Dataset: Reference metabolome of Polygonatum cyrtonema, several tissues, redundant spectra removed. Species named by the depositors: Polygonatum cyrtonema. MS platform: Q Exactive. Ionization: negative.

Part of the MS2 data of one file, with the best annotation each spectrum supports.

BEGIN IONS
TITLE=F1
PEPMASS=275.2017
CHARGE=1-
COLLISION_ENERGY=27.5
78.882 13
85.907 13
119.993 12
176.150 13
231.211 100 C17H27- (loss of CO2)
275.202 51 precursor
END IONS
Composition C18H27O2-; not identified further.

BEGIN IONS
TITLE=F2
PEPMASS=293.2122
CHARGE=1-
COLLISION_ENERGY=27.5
59.013 8
61.987 2
71.012 5
89.023 4
101.023 2
131.034 2
136.088 5
161.045 2
192.115 3
193.160 6 C13H21O- (loss of C5H8O2)
195.139 15 C12H19O2- (loss of C6H10O)
205.123 1 C13H17O2- (loss of C5H12O)
220.147 5 C14H20O2-•
221.154 9 C14H21O2- (loss of C4H8O)
223.134 9 C13H19O3- (loss of C5H10)
228.137 1
235.171 2 C15H23O2- (loss of C3H6O)
236.104 6
249.186 3 C16H25O2- (loss of C2H4O)
256.130 3
275.201 12 C18H27O2- (loss of H2O)
293.212 100 precursor
END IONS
Composition C18H29O3-; not identified further. Likely class: Fatty Acyls.

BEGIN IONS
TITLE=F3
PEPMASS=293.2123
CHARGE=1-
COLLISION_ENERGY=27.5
57.033 2
59.012 5
70.900 1
70.903 2
71.049 5
110.866 1
209.154 4 C13H21O2- (loss of C5H8O)
221.154 3
223.169 8
231.211 3 C17H27- (loss of CH2O3)
235.170 49 C15H23O2- (loss of C3H6O)
236.173 2
275.202 50 C18H27O2- (loss of H2O)
276.204 4
293.212 100 precursor
END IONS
Composition C18H29O3-; not identified further. Likely class: Fatty Acyls.

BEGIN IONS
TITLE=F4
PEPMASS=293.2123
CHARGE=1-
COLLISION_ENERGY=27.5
59.013 2
109.064 3
127.075 1
134.044 1
157.195 1
171.102 4
175.093 1
183.138 29 C11H19O2- (loss of C7H10O)
184.141 1
195.139 12 C12H19O2- (loss of C6H10O)
196.144 2
211.133 8 C12H19O3- (loss of C6H10)
223.133 8
231.213 2 C17H27- (loss of CH2O3)
256.131 2
265.217 3 C17H29O2- (loss of CO)
275.201 18
276.206 1
293.212 100 precursor
END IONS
Composition C18H29O3-; not identified further.

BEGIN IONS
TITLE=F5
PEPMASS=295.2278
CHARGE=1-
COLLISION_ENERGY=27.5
59.013 11
71.013 4
73.028 1
85.028 2
89.023 2
101.023 3
113.023 2
119.034 1
133.050 3
161.045 2
171.102 2 C9H15O3- (loss of C9H16)
195.138 4 C12H19O2- (loss of C6H12O)
197.153 1
207.138 1
225.149 36 C13H21O3- (loss of C5H10)
226.153 2
277.217 10 C18H29O2- (loss of H2O)
295.228 100 precursor
END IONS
Composition C18H31O3-; not identified further. Likely class: Fatty Acyls.

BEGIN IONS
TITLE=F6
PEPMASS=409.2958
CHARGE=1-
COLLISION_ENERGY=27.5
183.138 18 C11H19O2-
195.138 24 C12H19O2-
213.149 100 C12H21O3- (loss of C12H20O2)
214.152 7
409.296 8 precursor
END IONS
Composition C24H41O5-; not identified further.

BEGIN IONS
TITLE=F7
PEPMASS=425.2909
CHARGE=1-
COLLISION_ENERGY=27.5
59.012 1
177.128 1
183.138 12 C11H19O2-
184.142 1
193.122 2
195.138 25 C12H19O2-
196.142 2
211.133 34 C12H19O3-
212.137 3
213.149 9 C12H21O3-
214.153 1
315.270 3 C22H35O- (loss of C2H6O5)
341.249 1
359.259 3 C23H35O3- (loss of CH6O3)
377.270 4 C23H37O4- (loss of CH4O2)
389.269 1
395.282 1
407.282 1 C24H39O5- (loss of H2O)
425.291 100 precursor
END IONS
Composition C24H41O6-; not identified further.

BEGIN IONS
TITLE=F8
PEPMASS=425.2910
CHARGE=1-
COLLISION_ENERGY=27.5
59.012 1
177.128 1
183.139 11 C11H19O2-
184.142 1
193.123 1
195.139 22 C12H19O2-
196.142 1
211.134 33 C12H19O3-
212.137 2
213.149 8 C12H21O3-
214.152 1
223.133 1
315.270 4 C22H35O- (loss of C2H6O5)
341.249 1
359.260 3 C23H35O3- (loss of CH6O3)
377.270 3 C23H37O4- (loss of CH4O2)
395.281 1
407.280 1 C24H39O5- (loss of H2O)
425.291 100 precursor
END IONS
Composition C24H41O6-; not identified further. Likely class: Fatty Acyls.

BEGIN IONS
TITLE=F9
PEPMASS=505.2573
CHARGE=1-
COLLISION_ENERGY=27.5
78.958 14
152.995 21
171.005 2
227.032 3
245.042 2
248.080 3
277.217 100 C18H29O2-
278.221 11
279.233 7 C18H31O2-
280.236 13
505.257 26 precursor
END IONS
[M-H]- of LPG 18:3, C24H43O9P (rule-based lipid annotation).

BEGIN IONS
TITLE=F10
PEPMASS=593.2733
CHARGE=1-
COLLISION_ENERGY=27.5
78.958 70
96.968 13
152.995 100
153.998 2
171.006 3
223.001 11 C6H8O7P-
241.011 26 C6H10O8P-
277.217 50 C18H29O2-
278.222 6
315.049 18 C9H16O10P-
593.273 83 precursor
END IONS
lysophosphatidylinositol; LPI 18:3; C27H47O12P; [M-H]-. Double-bond position and branching are not determined.
